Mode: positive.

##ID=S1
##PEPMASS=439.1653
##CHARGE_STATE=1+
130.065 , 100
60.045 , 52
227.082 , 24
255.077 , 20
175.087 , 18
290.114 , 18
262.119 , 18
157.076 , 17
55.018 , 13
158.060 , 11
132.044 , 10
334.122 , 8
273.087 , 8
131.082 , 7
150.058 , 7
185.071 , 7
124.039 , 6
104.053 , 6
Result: Assigned ions: 290.114 C14H16N3O4+, 175.087 C10H11N2O+, 130.065 C9H8N+, 60.045 C2H6NO+. Likely formula C19H26N4O6S ([M+H]+, ion C19H27N4O6S+). Retention time: 2.4 min.
Structure candidates for C19H26N4O6S [M+H]+, most likely first: CSCCC(NC(=O)C(CC1(O)C=Nc2ccccc21)NC(=O)C(N)CO)C(=O)O (in silico) 0.12; other 0.88

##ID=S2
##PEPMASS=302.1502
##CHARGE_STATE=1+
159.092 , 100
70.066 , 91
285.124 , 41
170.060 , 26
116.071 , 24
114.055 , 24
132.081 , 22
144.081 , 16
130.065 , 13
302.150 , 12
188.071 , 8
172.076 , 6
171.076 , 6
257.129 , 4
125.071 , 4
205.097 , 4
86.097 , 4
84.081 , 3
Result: Fragments: 285.124 C16H17N2O3+, 257.129 C15H17N2O2+, 170.060 C11H8NO+, 159.092 C10H11N2+, 144.081 C10H10N+, 132.081 C9H10N+. Level 3: C16H19N3O3 | [M+H]+ | trp-pro or isomer | NC(Cc1c[nH]c2ccccc12)C(=O)N1CCCC1C(=O)O. Retention time: 2.5 min.

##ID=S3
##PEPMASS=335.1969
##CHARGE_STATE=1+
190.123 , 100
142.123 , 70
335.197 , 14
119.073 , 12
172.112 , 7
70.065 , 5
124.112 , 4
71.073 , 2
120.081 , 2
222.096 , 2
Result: Peaks explained: 190.123 C12H16NO+, 142.123 C8H16NO+. Likely formula C18H26N2O4 ([M+H]+, ion C18H27N2O4+). Retention time: 2.5 min.
Structure candidates for C18H26N2O4 [M+H]+, most likely first: CC(=O)C(C)NC(Cc1ccccc1)C(=O)NC(C(=O)O)C(C)C (in silico) 0.14; other 0.86

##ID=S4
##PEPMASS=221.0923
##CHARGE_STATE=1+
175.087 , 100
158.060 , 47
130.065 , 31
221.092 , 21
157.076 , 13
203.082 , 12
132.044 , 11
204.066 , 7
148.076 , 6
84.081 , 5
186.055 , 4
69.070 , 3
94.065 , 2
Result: Fragment formulas: 175.087 C10H11N2O+, 158.060 C10H8NO+, 157.076 C10H9N2+, 130.065 C9H8N+. Ion formula C11H13N2O3+; adduct and structure open. Retention time: 2.5 min.

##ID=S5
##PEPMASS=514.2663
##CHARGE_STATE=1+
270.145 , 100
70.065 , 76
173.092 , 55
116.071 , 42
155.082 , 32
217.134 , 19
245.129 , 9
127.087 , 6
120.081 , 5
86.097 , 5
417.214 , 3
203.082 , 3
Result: Peaks explained: 270.145 C12H20N3O4+, 217.134 C13H17N2O+, 173.092 C7H13N2O3+, 155.082 C7H11N2O2+, 116.071 C5H10NO2+, 70.065 C4H8N+. Ion formula C26H36N5O6+; adduct and structure open. Retention time: 2.7 min.

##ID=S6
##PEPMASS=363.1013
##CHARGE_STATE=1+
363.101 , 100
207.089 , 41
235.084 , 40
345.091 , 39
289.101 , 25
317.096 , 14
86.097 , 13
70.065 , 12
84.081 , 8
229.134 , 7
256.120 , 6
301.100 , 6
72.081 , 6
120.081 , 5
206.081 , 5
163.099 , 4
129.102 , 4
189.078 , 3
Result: Tentative composition C17H19N2O5S+. Retention time: 2.7 min.

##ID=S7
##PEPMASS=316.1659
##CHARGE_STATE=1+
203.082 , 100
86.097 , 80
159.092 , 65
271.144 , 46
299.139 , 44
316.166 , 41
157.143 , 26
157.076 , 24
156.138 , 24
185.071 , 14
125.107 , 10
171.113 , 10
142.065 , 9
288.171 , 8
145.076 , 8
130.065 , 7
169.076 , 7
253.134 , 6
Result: Fragments: 203.082 C11H11N2O2+, 86.097 C5H12N+. Ion formula C17H22N3O3+; adduct and structure open. Retention time: 2.7 min.

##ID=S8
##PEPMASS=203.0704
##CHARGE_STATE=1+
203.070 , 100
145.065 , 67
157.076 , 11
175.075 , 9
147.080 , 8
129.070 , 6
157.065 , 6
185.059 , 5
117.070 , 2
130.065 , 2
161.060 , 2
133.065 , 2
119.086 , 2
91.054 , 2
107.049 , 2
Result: Assigned ions: 175.075 C11H11O2+, 147.080 C10H11O+, 145.065 C10H9O+. Ion formula C12H11O3+; adduct and structure open. Retention time: 2.7 min.

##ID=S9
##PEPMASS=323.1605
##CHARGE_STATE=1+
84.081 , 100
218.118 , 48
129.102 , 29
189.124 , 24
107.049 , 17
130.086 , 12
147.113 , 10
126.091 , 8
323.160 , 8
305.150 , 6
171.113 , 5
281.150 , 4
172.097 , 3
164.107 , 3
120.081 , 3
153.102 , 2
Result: Assigned ions: 218.118 C13H16NO2+, 189.124 C8H17N2O3+, 130.086 C6H12NO2+, 129.102 C6H13N2O+, 107.049 C7H7O+, 84.081 C5H10N+. Likely formula C16H22N2O5 ([M+H]+, ion C16H23N2O5+). Retention time: 2.7 min.
Structure candidates for C16H22N2O5 [M+H]+, most likely first: CC(=O)NC(CCCCNC(=O)Cc1ccc(O)cc1)C(=O)O (in silico) 0.15; other 0.85

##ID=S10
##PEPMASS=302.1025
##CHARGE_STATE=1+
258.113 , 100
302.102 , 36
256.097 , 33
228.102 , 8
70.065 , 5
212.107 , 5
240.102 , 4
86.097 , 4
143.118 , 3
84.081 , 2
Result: Tentative composition C16H16NO5+. Retention time: 2.7 min.

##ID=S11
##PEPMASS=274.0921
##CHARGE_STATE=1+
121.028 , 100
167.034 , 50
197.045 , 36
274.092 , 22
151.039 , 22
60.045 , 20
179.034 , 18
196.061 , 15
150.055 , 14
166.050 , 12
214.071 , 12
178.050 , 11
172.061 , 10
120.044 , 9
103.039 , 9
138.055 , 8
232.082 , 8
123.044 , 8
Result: Fragment formulas: 197.045 C9H9O5+, 179.034 C9H7O4+, 167.034 C8H7O4+, 151.039 C8H7O3+, 121.028 C7H5O2+, 60.045 C2H6NO+. Ion formula C11H16NO7+; adduct and structure open. Retention time: 2.8 min.

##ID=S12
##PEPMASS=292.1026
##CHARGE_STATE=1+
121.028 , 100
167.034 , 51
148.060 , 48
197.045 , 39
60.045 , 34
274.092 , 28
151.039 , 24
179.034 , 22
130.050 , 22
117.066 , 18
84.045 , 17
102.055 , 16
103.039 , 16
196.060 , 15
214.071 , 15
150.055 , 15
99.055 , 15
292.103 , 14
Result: Ion formula C11H18NO8+; adduct and structure open. Retention time: 2.8 min.

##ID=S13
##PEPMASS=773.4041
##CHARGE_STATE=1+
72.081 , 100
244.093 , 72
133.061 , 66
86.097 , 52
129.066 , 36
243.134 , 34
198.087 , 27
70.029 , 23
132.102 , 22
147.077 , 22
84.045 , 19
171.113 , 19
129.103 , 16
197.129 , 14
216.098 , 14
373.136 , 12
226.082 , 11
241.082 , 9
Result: Fragments: 244.093 C9H14N3O5+, 243.134 C11H19N2O4+, 133.061 C4H9N2O3+, 129.066 C5H9N2O2+, 86.097 C5H12N+, 72.081 C4H10N+. Likely formula C33H56N8O13 ([M+H]+, ion C33H57N8O13+). Retention time: 2.9 min.

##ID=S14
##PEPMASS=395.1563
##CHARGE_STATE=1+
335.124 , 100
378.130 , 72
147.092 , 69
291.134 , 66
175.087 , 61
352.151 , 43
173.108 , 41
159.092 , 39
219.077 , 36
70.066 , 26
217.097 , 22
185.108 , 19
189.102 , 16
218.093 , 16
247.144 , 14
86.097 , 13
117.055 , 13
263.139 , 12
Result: Assigned ions: 378.130 C17H20N3O7+, 335.124 C16H19N2O6+, 147.092 C9H11N2+. Ion formula C17H23N4O7+; adduct and structure open. Retention time: 2.9 min.

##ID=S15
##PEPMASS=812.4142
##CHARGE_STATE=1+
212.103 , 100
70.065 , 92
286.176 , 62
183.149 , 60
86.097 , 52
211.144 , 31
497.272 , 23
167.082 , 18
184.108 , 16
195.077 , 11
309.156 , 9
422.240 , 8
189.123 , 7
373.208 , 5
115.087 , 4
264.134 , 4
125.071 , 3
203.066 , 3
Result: Fragments: 286.176 C13H24N3O4+, 212.103 C9H14N3O3+, 211.144 C11H19N2O2+, 183.149 C10H19N2O+, 86.097 C5H12N+, 70.065 C4H8N+. Ion formula C35H58N9O13+; adduct and structure open. Retention time: 2.9 min.

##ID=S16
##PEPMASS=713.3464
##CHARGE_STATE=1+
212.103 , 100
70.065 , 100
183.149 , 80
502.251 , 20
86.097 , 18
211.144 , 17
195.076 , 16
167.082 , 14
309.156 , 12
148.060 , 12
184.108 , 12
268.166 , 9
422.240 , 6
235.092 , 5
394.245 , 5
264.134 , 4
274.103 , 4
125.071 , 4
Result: Fragments: 212.103 C9H14N3O3+, 70.065 C4H8N+. Likely formula C30H48N8O12 ([M+H]+, ion C30H49N8O12+). Likely class: Polypeptides. Retention time: 2.9 min.

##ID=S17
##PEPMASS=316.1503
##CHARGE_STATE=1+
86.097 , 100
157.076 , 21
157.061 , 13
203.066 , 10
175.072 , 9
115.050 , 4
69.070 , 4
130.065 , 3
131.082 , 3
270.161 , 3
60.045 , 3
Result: Main product ions: 157.076 C10H9N2+, 86.097 C5H12N+. Tentative composition C13H22N3O6+. Retention time: 2.9 min.

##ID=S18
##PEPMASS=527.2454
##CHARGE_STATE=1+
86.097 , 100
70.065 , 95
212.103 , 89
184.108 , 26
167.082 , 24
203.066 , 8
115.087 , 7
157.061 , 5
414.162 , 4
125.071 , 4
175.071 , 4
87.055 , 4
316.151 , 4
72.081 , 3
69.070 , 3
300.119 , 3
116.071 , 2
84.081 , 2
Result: Peaks explained: 212.103 C9H14N3O3+, 86.097 C5H12N+, 70.065 C4H8N+. Likely formula C22H34N6O9 ([M+H]+, ion C22H35N6O9+). Retention time: 2.9 min.

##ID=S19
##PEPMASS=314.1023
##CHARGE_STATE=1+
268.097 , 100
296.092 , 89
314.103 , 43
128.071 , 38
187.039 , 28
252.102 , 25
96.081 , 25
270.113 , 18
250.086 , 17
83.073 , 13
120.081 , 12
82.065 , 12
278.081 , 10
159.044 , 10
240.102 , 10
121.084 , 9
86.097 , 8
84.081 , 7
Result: Fragments: 296.092 C17H14NO4+, 268.097 C16H14NO3+. Likely formula C17H15NO5 ([M+H]+, ion C17H16NO5+). Retention time: 2.9 min.

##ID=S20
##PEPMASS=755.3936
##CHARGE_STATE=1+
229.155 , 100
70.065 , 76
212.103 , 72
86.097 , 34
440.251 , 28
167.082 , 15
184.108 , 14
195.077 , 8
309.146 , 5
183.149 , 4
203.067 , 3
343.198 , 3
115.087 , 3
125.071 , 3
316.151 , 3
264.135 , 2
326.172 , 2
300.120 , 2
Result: Assigned ions: 229.155 C11H21N2O3+, 212.103 C9H14N3O3+, 70.065 C4H8N+. Likely formula C33H54N8O12 ([M+H]+, ion C33H55N8O12+). Retention time: 2.9 min.

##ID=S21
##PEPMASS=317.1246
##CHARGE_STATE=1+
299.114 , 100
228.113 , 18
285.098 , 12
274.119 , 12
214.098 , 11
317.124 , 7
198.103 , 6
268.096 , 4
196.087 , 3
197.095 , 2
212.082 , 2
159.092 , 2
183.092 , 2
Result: Fragments: 299.114 C15H15N4O3+, 285.098 C14H13N4O3+, 274.119 C14H16N3O3+, 228.113 C13H14N3O+, 214.098 C12H12N3O+, 198.103 C12H12N3+. Likely formula C15H16N4O4 ([M+H]+, ion C15H17N4O4+). Retention time: 3.0 min.

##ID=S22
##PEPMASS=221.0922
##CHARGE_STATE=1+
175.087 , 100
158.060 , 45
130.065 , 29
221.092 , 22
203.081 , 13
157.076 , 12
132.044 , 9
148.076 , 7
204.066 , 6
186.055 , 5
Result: Peaks explained: 203.081 C11H11N2O2+, 175.087 C10H11N2O+, 158.060 C10H8NO+, 157.076 C10H9N2+, 132.044 C8H6NO+, 130.065 C9H8N+. Ion formula C11H13N2O3+; adduct and structure open. Retention time: 3.0 min.

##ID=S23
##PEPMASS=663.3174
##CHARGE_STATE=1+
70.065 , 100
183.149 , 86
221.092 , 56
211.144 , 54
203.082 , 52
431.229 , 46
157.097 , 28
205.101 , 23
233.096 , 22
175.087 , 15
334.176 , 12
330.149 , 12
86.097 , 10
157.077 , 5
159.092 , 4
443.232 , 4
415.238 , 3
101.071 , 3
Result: Fragment formulas: 221.092 C11H13N2O3+, 211.144 C11H19N2O2+, 203.082 C11H11N2O2+, 183.149 C10H19N2O+, 157.097 C7H13N2O2+, 70.065 C4H8N+. Likely formula C31H46N6O8S ([M+H]+, ion C31H47N6O8S+). Retention time: 3.0 min.

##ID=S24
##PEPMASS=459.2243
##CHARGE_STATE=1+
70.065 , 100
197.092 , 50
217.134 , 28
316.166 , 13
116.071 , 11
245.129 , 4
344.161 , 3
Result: Fragments: 316.166 C17H22N3O3+, 217.134 C13H17N2O+, 197.092 C9H13N2O3+, 70.065 C4H8N+. Likely formula C23H30N4O6 ([M+H]+, ion C23H31N4O6+). Likely class: Polypeptides. Retention time: 3.1 min.
Structure candidates for C23H30N4O6 [M+H]+, most likely first: CC(=O)NCC(=O)N1CCCC1C(=O)NC(Cc1ccccc1)C(=O)N1CCCC1C(=O)O (in silico) 0.22; other 0.78

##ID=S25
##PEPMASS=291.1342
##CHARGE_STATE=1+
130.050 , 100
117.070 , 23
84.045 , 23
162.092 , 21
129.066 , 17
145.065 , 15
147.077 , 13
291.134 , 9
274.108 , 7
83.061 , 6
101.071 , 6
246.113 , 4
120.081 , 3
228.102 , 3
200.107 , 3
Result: Fragment formulas: 130.050 C5H8NO3+, 117.070 C9H9+. Level 3: related to the [M+H]+ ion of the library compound, NC(=O)CCC(NC(=O)CCc1ccccc1)C(=O)O, with +C (+12.0000 Da). So [M+H]+ of C15H18N2O4. Retention time: 3.1 min.

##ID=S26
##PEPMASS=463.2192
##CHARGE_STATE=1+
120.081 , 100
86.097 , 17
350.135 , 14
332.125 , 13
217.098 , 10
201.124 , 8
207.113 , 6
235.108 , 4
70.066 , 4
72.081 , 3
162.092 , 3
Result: Main product ions: 350.135 C16H20N3O6+, 120.081 C8H10N+, 86.097 C5H12N+. Likely formula C22H30N4O7 ([M+H]+, ion C22H31N4O7+). Retention time: 3.2 min.
Structure candidates for C22H30N4O7 [M+H]+, most likely first: CCC(C)C1NC(=O)C(CC(=O)O)NC(=O)C(CO)NC(=O)C(Cc2ccccc2)NC1=O (in silico) 0.11; CCC(C)C1NC(=O)C(Cc2ccccc2)NC(=O)C(CO)NC(=O)C(CC(=O)O)NC1=O (in silico) 0.09; other 0.80

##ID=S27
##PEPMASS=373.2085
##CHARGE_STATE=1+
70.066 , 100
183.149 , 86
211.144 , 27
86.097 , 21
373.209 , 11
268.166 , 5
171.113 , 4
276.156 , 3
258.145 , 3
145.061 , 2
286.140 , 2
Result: Main product ions: 183.149 C10H19N2O+, 70.066 C4H8N+. Ion formula C16H29N4O6+; adduct and structure open. Retention time: 3.2 min.

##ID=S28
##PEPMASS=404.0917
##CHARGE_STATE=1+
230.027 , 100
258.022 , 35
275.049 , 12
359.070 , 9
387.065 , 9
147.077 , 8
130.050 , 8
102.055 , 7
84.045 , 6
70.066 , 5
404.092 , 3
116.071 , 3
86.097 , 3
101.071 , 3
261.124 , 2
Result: C18H18N3O6S+ fits the precursor and fragments; [M+H]+ of C18H17N3O6S. Structure not assigned. Retention time: 3.2 min.

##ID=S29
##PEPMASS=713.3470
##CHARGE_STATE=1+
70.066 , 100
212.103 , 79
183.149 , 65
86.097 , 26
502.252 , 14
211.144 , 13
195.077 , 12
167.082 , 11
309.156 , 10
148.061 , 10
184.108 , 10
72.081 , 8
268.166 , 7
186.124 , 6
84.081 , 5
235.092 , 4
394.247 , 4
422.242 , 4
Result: Assigned ions: 212.103 C9H14N3O3+, 183.149 C10H19N2O+, 70.066 C4H8N+. Likely formula C30H48N8O12 ([M+H]+, ion C30H49N8O12+). Retention time: 3.2 min.

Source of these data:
Organism listed for the study: Bacteria
Mass spectrometer: Q Exactive
Study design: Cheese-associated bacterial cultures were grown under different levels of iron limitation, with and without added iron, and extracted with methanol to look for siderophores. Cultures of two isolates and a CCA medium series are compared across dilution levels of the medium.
Strain: JB182
Treatment: iron added
Project: Cheese culture extracts 20190516
MassIVE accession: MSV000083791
